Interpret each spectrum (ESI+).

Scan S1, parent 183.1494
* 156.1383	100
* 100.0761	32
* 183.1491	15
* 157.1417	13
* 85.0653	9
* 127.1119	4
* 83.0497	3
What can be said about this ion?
C10H19N2O+; most likely C10H18N2O as [M+H]+. No structure assigned. Retention time: 2.9 min.
Peak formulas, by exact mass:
  85.0653 C5H9O+
  100.0761 C5H10NO+
  127.1119 C8H15O+
  156.1383 C9H18NO+
  183.1491 precursor

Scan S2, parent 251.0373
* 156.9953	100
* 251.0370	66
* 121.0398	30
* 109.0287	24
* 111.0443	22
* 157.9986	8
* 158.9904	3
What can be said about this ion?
Bisphenol S, C12H10O4S, [M+H]+, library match (level 2). SMILES O=S(=O)(c1ccc(O)cc1)c1ccc(O)cc1. Belongs to Benzenoids / Benzene and substituted derivatives. Retention time: 2.9 min.
Peak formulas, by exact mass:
  109.0287 C6H5O2+
  111.0443 C6H7O2+
  156.9953 C6H5O3S+ (*S(=O)(=O)c1ccc(O)cc1)
  251.0370 precursor

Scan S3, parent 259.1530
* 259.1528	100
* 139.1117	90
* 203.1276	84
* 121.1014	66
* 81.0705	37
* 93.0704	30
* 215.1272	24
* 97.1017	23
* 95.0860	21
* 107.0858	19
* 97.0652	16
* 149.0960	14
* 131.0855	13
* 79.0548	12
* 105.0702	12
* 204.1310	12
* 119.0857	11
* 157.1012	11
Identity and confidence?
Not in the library, but it fragments like 10-Methoxy-10-oxodecanoic acid (COC(=O)CCCCCCCCC(=O)O) offset by +42.0106 = +C2H2O. Formula C13H22O5, [M+H]+. The link is tentative. Retention time: 3.1 min.
Peak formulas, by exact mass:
  79.0548 C6H7+
  81.0705 C6H9+
  93.0704 C7H9+
  95.0860 C7H11+
  97.0652 C6H9O+
  97.1017 C7H13+
  105.0702 C8H9+
  107.0858 C8H11+
  119.0857 C9H11+
  121.1014 C9H13+
  131.0855 C10H11+
  139.1117 C9H15O+
  149.0960 C10H13O+
  203.1276 C10H19O4+
  259.1528 precursor

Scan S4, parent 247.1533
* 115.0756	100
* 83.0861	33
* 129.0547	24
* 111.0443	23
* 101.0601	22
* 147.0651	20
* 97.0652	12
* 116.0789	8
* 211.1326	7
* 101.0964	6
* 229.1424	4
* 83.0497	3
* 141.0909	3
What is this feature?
C12H23O5+; most likely C12H22O5 as [M+H]+. No structure assigned. Retention time: 3.0 min.
Peak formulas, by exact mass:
  83.0861 C6H11+
  97.0652 C6H9O+
  101.0601 C5H9O2+
  101.0964 C6H13O+
  111.0443 C6H7O2+
  115.0756 C6H11O2+
  129.0547 C6H9O3+
  147.0651 C6H11O4+
  211.1326 C12H19O3+

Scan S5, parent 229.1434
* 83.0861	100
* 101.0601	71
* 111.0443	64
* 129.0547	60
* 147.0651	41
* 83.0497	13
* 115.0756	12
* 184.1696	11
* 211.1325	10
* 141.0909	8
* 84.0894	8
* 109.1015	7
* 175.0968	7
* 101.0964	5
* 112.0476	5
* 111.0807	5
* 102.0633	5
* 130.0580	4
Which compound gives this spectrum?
C12H21O4+; most likely C12H20O4 as [M+H]+. No structure assigned. Retention time: 3.0 min.
Candidates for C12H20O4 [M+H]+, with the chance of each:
  1,8-dioxacyclotetradecane-2,7-dione, O=C1CCCCC(=O)OCCCCCCO1 0.10
  2-pentyl-1,3-dioxonane-4,9-dione, CCCCCC1OC(=O)CCCCC(=O)O1 0.07
  not listed 0.83
Peak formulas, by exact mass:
  83.0497 C5H7O+
  83.0861 C6H11+
  101.0601 C5H9O2+
  101.0964 C6H13O+
  109.1015 C8H13+
  111.0443 C6H7O2+
  111.0807 C7H11O+
  115.0756 C6H11O2+
  129.0547 C6H9O3+
  141.0909 C8H13O2+
  147.0651 C6H11O4+
  175.0968 C8H15O4+
  211.1325 C12H19O3+

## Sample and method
Source: Homo sapiens
MS platform: Q Exactive
Study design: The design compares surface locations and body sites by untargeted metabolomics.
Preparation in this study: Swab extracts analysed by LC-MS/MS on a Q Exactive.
Area: right
Material: skin swab
Project: MS Human habitat Group 3
Repository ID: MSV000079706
